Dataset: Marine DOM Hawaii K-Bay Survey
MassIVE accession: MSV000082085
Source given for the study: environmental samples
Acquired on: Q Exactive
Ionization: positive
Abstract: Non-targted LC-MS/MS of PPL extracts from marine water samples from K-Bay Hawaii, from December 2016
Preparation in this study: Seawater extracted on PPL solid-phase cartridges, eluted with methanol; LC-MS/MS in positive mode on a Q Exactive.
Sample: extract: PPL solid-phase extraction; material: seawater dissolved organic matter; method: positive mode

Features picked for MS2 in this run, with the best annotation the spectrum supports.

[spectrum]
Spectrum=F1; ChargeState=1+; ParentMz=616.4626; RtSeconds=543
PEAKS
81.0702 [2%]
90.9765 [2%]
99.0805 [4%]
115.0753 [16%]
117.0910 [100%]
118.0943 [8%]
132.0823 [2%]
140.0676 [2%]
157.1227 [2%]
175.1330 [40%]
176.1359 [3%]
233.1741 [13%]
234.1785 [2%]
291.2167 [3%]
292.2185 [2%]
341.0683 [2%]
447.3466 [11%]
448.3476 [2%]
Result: [M+NH4]+ of C30H62O11: PPG (10), CC(O)COC(C)COC(C)COC(C)COC(C)COC(C)COC(C)COC(C)COC(C)COC(C)CO, or an isomer much like it. Class: Organooxygen compounds. Confidence 0.93.
Ranked candidates for C30H62O11 [M+NH4]+: PPG (10), CC(O)COC(C)COC(C)COC(C)COC(C)COC(C)COC(C)COC(C)COC(C)COC(C)CO (0.47); CC(O)COC(C)COC(C)COC(C)COC(C)COCC(C)OCC(C)OCC(C)OCC(C)OCC(C)O (0.10); other (0.43)
Peak formulas, by exact mass: m/z 233.1741 C12H25O4+; m/z 175.1330 C9H19O3+; m/z 117.0910 C6H13O2+; m/z 115.0753 C6H11O2+; m/z 99.0805 C6H11O+

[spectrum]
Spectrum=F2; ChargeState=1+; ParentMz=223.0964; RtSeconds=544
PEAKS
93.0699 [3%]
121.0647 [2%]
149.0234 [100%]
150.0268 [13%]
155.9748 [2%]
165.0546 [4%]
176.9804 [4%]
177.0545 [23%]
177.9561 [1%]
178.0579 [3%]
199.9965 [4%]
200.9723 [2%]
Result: Diethyl phthalate, CCOC(=O)c1ccccc1C(=O)OCC; C12H14O4, [M+H]+. No standard was run. Confidence 0.92.
Ranked candidates for C12H14O4 [M+H]+: Diethyl phthalate, CCOC(=O)c1ccccc1C(=O)OCC (0.92); other (0.08)
Peak formulas, by exact mass: m/z 177.0545 C10H9O3+ loss of C2H6O; m/z 165.0546 C9H9O3+ loss of C3H6O; m/z 149.0234 C8H5O3+ loss of C4H10O

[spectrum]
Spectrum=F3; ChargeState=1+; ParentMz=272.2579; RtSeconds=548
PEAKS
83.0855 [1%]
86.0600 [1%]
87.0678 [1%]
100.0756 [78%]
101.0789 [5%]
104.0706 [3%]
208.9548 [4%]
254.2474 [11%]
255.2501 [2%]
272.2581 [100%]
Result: Ion C16H34NO2+, likely [M+H]+ of C16H33NO2; structure open. Confidence 0.96.
Ranked candidates for C16H33NO2 [M+H]+: 4-dodecyl-4-oxidomorpholin-4-ium, CCCCCCCCCCCC[N+]1([O-])CCOCC1 (0.23); other (0.77)
Peak formulas, by exact mass: m/z 272.2581 C16H34NO2+ precursor; m/z 254.2474 C16H32NO+ loss of H2O; m/z 100.0756 C5H10NO+

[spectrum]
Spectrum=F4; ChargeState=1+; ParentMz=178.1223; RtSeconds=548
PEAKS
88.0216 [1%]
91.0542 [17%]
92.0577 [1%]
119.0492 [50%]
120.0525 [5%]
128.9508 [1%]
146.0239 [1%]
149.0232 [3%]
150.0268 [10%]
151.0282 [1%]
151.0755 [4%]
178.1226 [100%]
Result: Ion formula C11H16NO+; adduct and structure open. Confidence 1.00.
Ranked candidates for C11H16NO [M]+: trimethyl(phenacyl)azanium, C[N+](C)(C)CC(=O)c1ccccc1 (0.51); other (0.49)
Peak formulas, by exact mass: m/z 178.1226 C11H16NO+ precursor; m/z 119.0492 C8H7O+ loss of C3H9N; m/z 91.0542 C7H7+ loss of C4H9NO

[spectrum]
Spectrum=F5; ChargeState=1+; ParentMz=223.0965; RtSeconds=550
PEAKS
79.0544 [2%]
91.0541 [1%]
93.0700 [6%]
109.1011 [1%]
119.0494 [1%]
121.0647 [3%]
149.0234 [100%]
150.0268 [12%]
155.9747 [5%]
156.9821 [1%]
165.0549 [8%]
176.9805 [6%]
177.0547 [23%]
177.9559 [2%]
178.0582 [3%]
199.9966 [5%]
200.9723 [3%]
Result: Diethyl phthalate, CCOC(=O)c1ccccc1C(=O)OCC; C12H14O4, [M+H]+. No standard was run. Confidence 0.92.
Ranked candidates for C12H14O4 [M+H]+: Diethyl phthalate, CCOC(=O)c1ccccc1C(=O)OCC (0.92); other (0.08)
Peak formulas, by exact mass: m/z 177.0547 C10H9O3+ loss of C2H6O; m/z 165.0549 C9H9O3+ loss of C3H6O; m/z 149.0234 C8H5O3+ loss of C4H10O; m/z 93.0700 C7H9+

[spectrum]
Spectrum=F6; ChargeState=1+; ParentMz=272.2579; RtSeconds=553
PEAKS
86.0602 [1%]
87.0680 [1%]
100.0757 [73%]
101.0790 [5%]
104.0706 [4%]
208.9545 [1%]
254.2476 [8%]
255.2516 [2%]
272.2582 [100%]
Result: Ion C16H34NO2+, likely [M+H]+ of C16H33NO2; structure open. Confidence 0.96.
Ranked candidates for C16H33NO2 [M+H]+: 4-dodecyl-4-oxidomorpholin-4-ium, CCCCCCCCCCCC[N+]1([O-])CCOCC1 (0.23); other (0.77)
Peak formulas, by exact mass: m/z 272.2582 C16H34NO2+ precursor; m/z 254.2476 C16H32NO+ loss of H2O; m/z 104.0706 C4H10NO2+; m/z 100.0757 C5H10NO+

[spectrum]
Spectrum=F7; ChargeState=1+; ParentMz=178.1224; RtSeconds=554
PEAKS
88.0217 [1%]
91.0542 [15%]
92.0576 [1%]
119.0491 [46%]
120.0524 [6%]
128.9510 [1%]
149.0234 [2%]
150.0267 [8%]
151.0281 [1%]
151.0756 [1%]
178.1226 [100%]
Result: Ion formula C11H16NO+; adduct and structure open. Confidence 1.00.
Ranked candidates for C11H16NO [M]+: trimethyl(phenacyl)azanium, C[N+](C)(C)CC(=O)c1ccccc1 (0.51); other (0.49)
Peak formulas, by exact mass: m/z 178.1226 C11H16NO+ precursor; m/z 119.0491 C8H7O+ loss of C3H9N; m/z 91.0542 C7H7+ loss of C4H9NO

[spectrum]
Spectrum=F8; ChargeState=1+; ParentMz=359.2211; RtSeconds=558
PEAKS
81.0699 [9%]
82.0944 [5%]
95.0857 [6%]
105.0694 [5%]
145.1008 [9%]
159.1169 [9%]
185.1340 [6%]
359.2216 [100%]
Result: Ion formula C22H31O4+; adduct and structure open. Confidence 0.97.
Ranked candidates for C22H30O4 [M+H]+: CC(=O)OCC12C(=CC(=O)CC1C)CCC1C3CCC(=O)C3(C)CCC12 (0.12); other (0.88)
Peak formulas, by exact mass: m/z 359.2216 C22H31O4+ precursor; m/z 159.1169 C12H15+; m/z 145.1008 C11H13+; m/z 105.0694 C8H9+; m/z 95.0857 C7H11+; m/z 81.0699 C6H9+

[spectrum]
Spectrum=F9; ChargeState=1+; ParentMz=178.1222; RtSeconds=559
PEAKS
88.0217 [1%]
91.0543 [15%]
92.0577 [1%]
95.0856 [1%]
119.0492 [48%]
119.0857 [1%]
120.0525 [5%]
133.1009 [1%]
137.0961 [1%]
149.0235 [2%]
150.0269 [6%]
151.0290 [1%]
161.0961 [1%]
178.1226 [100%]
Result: Ion formula C11H16NO+; adduct and structure open. Confidence 1.00.
Ranked candidates for C11H16NO [M]+: trimethyl(phenacyl)azanium, C[N+](C)(C)CC(=O)c1ccccc1 (0.51); other (0.49)
Peak formulas, by exact mass: m/z 178.1226 C11H16NO+ precursor; m/z 119.0492 C8H7O+ loss of C3H9N; m/z 91.0543 C7H7+ loss of C4H9NO

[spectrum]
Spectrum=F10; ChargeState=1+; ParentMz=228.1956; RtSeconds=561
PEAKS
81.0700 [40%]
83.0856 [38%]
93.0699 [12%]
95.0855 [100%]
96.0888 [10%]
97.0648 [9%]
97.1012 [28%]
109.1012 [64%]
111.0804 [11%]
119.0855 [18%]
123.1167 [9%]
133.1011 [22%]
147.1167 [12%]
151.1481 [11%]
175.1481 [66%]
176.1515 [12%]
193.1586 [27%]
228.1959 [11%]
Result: Ion formula C13H26NO2+; adduct and structure open. Confidence 1.00.
Peak formulas, by exact mass: m/z 228.1959 C13H26NO2+ precursor; m/z 193.1586 C13H21O+ loss of H2O + NH3; m/z 175.1481 C13H19+ loss of 2 H2O + NH3; m/z 151.1481 C11H19+ loss of C2H7NO2; m/z 147.1167 C11H15+ loss of C2H11NO2; m/z 133.1011 C10H13+ loss of C3H13NO2; m/z 123.1167 C9H15+; m/z 119.0855 C9H11+; m/z 111.0804 C7H11O+; m/z 109.1012 C8H13+; m/z 97.1012 C7H13+; m/z 97.0648 C6H9O+; m/z 95.0855 C7H11+; m/z 93.0699 C7H9+; m/z 83.0856 C6H11+; m/z 81.0700 C6H9+

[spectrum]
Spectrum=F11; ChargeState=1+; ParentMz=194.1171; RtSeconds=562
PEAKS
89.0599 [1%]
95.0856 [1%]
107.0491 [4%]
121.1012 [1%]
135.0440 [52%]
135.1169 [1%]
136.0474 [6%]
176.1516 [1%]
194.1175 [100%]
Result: Ion formula C11H16NO2+; adduct and structure open. Confidence 0.99.
Peak formulas, by exact mass: m/z 194.1175 C11H16NO2+ precursor; m/z 135.0440 C8H7O2+ loss of C3H9N; m/z 107.0491 C7H7O+ loss of C4H9NO

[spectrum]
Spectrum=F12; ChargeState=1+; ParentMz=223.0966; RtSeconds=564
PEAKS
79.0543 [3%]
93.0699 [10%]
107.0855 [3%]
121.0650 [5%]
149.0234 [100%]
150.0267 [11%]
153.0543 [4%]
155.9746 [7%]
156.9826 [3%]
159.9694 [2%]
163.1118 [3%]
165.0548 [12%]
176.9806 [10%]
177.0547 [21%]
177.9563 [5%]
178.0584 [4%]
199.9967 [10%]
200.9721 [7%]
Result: Diethyl phthalate, CCOC(=O)c1ccccc1C(=O)OCC; C12H14O4, [M+H]+. No standard was run. Confidence 0.92.
Ranked candidates for C12H14O4 [M+H]+: Diethyl phthalate, CCOC(=O)c1ccccc1C(=O)OCC (0.92); other (0.08)
Peak formulas, by exact mass: m/z 177.0547 C10H9O3+ loss of C2H6O; m/z 165.0548 C9H9O3+ loss of C3H6O; m/z 149.0234 C8H5O3+ loss of C4H10O; m/z 121.0650 C8H9O+; m/z 93.0699 C7H9+

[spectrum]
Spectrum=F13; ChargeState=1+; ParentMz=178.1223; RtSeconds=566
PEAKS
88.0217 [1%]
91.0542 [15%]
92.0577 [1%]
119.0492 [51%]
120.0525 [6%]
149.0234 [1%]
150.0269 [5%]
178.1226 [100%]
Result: Ion formula C11H16NO+; adduct and structure open. Confidence 1.00.
Ranked candidates for C11H16NO [M]+: trimethyl(phenacyl)azanium, C[N+](C)(C)CC(=O)c1ccccc1 (0.51); other (0.49)
Peak formulas, by exact mass: m/z 178.1226 C11H16NO+ precursor; m/z 119.0492 C8H7O+ loss of C3H9N; m/z 91.0542 C7H7+ loss of C4H9NO

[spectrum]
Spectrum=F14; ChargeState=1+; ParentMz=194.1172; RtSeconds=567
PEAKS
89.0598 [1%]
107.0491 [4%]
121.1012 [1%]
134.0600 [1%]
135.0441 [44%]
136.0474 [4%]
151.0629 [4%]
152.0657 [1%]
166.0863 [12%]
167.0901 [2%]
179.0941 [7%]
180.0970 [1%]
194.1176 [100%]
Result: Ion formula C11H16NO2+; adduct and structure open. Confidence 1.00.
Ranked candidates: Ethyl 4-(dimethylamino)benzoate, CCOC(=O)c1ccc(N(C)C)cc1 as [M+H]+ (0.24); 2-ethoxy-4-[1-hydroxy-2-(methylamino)ethyl]phenol, CCOc1cc(C(O)CNC)ccc1O as [M+H-H2O]+ (0.07); other (0.69)
Peak formulas, by exact mass: m/z 194.1176 C11H16NO2+ precursor; m/z 179.0941 C10H13NO2+•; m/z 166.0863 C9H12NO2+ loss of C2H4; m/z 135.0441 C8H7O2+ loss of C3H9N; m/z 107.0491 C7H7O+ loss of C4H9NO

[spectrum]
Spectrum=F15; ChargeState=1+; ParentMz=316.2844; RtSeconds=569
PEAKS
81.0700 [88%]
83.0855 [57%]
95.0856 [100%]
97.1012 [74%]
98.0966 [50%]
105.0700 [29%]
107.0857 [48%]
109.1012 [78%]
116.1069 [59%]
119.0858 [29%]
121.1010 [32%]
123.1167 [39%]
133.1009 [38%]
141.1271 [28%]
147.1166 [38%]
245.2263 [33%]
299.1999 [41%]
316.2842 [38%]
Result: Ion formula C18H38NO3+; adduct and structure open. Confidence 1.00.
Peak formulas, by exact mass: m/z 316.2842 C18H38NO3+ precursor; m/z 245.2263 C18H29+ loss of H9NO3; m/z 147.1166 C11H15+; m/z 141.1271 C9H17O+; m/z 133.1009 C10H13+; m/z 123.1167 C9H15+; m/z 121.1010 C9H13+; m/z 119.0858 C9H11+; m/z 109.1012 C8H13+; m/z 107.0857 C8H11+; m/z 105.0700 C8H9+; m/z 97.1012 C7H13+; m/z 95.0856 C7H11+; m/z 83.0855 C6H11+; m/z 81.0700 C6H9+

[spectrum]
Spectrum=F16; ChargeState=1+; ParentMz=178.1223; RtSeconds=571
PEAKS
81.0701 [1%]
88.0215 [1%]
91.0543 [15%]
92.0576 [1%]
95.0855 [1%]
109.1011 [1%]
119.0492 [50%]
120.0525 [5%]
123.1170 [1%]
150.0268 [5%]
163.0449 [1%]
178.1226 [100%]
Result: Ion formula C11H16NO+; adduct and structure open. Confidence 1.00.
Ranked candidates for C11H16NO [M]+: trimethyl(phenacyl)azanium, C[N+](C)(C)CC(=O)c1ccccc1 (0.51); other (0.49)
Peak formulas, by exact mass: m/z 178.1226 C11H16NO+ precursor; m/z 119.0492 C8H7O+ loss of C3H9N; m/z 91.0543 C7H7+ loss of C4H9NO

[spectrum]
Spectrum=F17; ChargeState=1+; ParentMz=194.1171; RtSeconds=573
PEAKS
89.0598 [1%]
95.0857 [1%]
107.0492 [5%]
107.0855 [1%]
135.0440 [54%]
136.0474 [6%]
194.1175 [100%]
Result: Ion formula C11H16NO2+; adduct and structure open. Confidence 0.99.
Peak formulas, by exact mass: m/z 194.1175 C11H16NO2+ precursor; m/z 135.0440 C8H7O2+ loss of C3H9N; m/z 107.0492 C7H7O+ loss of C4H9NO

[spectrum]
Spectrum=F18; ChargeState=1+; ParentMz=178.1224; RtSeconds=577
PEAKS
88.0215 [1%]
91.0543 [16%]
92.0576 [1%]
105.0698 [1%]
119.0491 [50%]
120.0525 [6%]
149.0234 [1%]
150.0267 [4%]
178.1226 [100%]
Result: Ion formula C11H16NO+; adduct and structure open. Confidence 1.00.
Peak formulas, by exact mass: m/z 178.1226 C11H16NO+ precursor; m/z 119.0491 C8H7O+ loss of C3H9N; m/z 91.0543 C7H7+ loss of C4H9NO

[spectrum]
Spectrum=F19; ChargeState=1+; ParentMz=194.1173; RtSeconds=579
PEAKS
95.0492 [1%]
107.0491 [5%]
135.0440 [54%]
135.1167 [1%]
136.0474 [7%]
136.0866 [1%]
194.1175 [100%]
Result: Ion formula C11H16NO2+; adduct and structure open. Confidence 0.99.
Peak formulas, by exact mass: m/z 194.1175 C11H16NO2+ precursor; m/z 135.0440 C8H7O2+ loss of C3H9N; m/z 107.0491 C7H7O+ loss of C4H9NO

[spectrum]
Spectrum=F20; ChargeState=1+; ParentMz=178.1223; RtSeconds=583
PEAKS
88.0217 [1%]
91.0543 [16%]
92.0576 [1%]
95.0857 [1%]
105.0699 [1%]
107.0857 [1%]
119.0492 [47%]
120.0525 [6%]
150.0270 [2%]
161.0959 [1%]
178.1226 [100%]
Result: Ion formula C11H16NO+; adduct and structure open. Confidence 1.00.
Peak formulas, by exact mass: m/z 178.1226 C11H16NO+ precursor; m/z 119.0492 C8H7O+ loss of C3H9N; m/z 91.0543 C7H7+ loss of C4H9NO

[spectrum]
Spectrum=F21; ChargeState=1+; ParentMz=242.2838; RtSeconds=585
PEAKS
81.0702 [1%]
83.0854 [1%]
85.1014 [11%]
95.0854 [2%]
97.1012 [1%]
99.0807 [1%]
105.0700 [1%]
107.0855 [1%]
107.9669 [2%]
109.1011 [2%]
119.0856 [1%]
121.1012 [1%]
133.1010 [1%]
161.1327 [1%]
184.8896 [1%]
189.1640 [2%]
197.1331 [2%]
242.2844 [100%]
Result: Ion formula C16H36N+; adduct and structure open. Confidence 0.97.
Peak formulas, by exact mass: m/z 242.2844 C16H36N+ precursor; m/z 97.1012 C7H13+; m/z 85.1014 C6H13+; m/z 83.0854 C6H11+

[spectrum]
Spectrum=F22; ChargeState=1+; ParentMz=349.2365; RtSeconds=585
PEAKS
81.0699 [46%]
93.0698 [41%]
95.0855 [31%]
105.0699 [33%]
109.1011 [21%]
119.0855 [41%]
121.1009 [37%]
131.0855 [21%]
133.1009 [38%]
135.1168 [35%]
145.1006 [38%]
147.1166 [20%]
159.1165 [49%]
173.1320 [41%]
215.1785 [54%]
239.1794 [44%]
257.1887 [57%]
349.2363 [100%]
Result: Ion formula C21H33O4+; adduct and structure open. Confidence 1.00.
Peak formulas, by exact mass: m/z 349.2363 C21H33O4+ precursor; m/z 257.1887 C18H25O+ loss of C3H8O3; m/z 239.1794 C18H23+; m/z 215.1785 C16H23+; m/z 173.1320 C13H17+; m/z 159.1165 C12H15+; m/z 147.1166 C11H15+; m/z 145.1006 C11H13+; m/z 135.1168 C10H15+; m/z 133.1009 C10H13+; m/z 131.0855 C10H11+; m/z 121.1009 C9H13+; m/z 119.0855 C9H11+; m/z 109.1011 C8H13+; m/z 105.0699 C8H9+; m/z 95.0855 C7H11+; m/z 93.0698 C7H9+; m/z 81.0699 C6H9+

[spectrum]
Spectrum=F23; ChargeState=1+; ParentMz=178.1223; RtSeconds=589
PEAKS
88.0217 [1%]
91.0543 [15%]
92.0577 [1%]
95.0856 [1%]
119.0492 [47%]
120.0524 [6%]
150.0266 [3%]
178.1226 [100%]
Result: Ion formula C11H16NO+; adduct and structure open. Confidence 1.00.
Peak formulas, by exact mass: m/z 178.1226 C11H16NO+ precursor; m/z 119.0492 C8H7O+ loss of C3H9N; m/z 91.0543 C7H7+ loss of C4H9NO

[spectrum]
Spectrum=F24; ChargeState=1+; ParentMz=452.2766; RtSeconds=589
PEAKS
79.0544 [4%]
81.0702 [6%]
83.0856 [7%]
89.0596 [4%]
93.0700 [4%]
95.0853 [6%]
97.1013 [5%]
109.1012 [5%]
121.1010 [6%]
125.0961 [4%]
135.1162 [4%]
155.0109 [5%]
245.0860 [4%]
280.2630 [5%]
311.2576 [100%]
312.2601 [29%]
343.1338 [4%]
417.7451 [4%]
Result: Level 3: LPE 16:1 | C21H42NO7P | [M+H]+. The chain is known only by its carbons and double bonds.
Peak formulas, by exact mass: m/z 311.2576 C19H35O3+; m/z 280.2630 C18H34NO+; m/z 155.0109 C3H8O5P+; m/z 135.1162 C10H15+; m/z 121.1010 C9H13+; m/z 109.1012 C8H13+; m/z 97.1013 C7H13+; m/z 95.0853 C7H11+; m/z 89.0596 C4H9O2+; m/z 83.0856 C6H11+; m/z 81.0702 C6H9+; m/z 79.0544 C6H7+

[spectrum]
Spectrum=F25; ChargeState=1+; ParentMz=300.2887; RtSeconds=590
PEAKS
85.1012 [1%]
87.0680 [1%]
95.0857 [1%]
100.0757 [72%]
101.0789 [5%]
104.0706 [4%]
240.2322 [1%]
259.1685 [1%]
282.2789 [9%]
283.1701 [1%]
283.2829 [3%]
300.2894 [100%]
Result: Ion formula C18H38NO2+; adduct and structure open. Confidence 1.00.
Peak formulas, by exact mass: m/z 300.2894 C18H38NO2+ precursor; m/z 282.2789 C18H36NO+ loss of H2O; m/z 104.0706 C4H10NO2+; m/z 100.0757 C5H10NO+

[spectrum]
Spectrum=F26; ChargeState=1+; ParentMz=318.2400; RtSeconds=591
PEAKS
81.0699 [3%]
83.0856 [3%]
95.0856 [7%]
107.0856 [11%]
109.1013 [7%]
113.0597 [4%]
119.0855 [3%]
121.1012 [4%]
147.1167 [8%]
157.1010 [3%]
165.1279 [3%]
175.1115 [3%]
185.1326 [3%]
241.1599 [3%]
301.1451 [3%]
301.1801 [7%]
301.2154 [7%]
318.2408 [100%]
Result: Ion formula C18H33NNaO2+; adduct and structure open. Another ion of the same compound would help confirm this. Confidence 0.97.
Peak formulas, by exact mass: m/z 318.2408 C18H33NNaO2+ precursor; m/z 301.2154 C18H30NaO2+ loss of NH3; m/z 165.1279 C11H17O+; m/z 157.1010 C12H13+; m/z 147.1167 C11H15+; m/z 121.1012 C9H13+; m/z 119.0855 C9H11+; m/z 113.0597 C6H9O2+; m/z 109.1013 C8H13+; m/z 107.0856 C8H11+; m/z 95.0856 C7H11+; m/z 83.0856 C6H11+; m/z 81.0699 C6H9+

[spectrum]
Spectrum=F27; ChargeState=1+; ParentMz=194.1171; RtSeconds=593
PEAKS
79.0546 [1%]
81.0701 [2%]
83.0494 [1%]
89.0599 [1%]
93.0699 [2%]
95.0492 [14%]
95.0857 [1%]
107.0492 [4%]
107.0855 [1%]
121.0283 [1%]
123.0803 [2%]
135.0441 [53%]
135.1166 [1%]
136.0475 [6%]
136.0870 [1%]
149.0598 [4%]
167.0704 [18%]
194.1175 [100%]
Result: Ion formula C11H16NO2+; adduct and structure open. Confidence 0.92.
Peak formulas, by exact mass: m/z 194.1175 C11H16NO2+ precursor; m/z 149.0598 C9H9O2+ loss of C2H7N; m/z 135.0441 C8H7O2+ loss of C3H9N; m/z 123.0803 C8H11O+ loss of C3H5NO; m/z 107.0492 C7H7O+ loss of C4H9NO; m/z 95.0492 C6H7O+ loss of C5H9NO

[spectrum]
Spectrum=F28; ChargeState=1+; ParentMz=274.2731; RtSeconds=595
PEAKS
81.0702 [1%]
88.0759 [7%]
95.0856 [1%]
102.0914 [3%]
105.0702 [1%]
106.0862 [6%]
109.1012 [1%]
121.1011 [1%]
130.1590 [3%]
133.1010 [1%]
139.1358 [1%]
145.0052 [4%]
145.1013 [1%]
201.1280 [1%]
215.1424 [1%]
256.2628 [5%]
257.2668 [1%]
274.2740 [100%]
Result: Ion formula C16H36NO2+; adduct and structure open. Confidence 1.00.
Peak formulas, by exact mass: m/z 274.2740 C16H36NO2+ precursor; m/z 256.2628 C16H34NO+ loss of H2O; m/z 121.1011 C9H13+; m/z 109.1012 C8H13+; m/z 95.0856 C7H11+; m/z 81.0702 C6H9+

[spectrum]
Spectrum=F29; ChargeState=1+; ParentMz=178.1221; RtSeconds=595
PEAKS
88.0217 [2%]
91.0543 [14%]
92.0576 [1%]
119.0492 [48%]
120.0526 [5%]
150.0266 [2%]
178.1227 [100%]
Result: Ion formula C11H16NO+; adduct and structure open. Confidence 1.00.
Peak formulas, by exact mass: m/z 178.1227 C11H16NO+ precursor; m/z 119.0492 C8H7O+ loss of C3H9N; m/z 91.0543 C7H7+ loss of C4H9NO
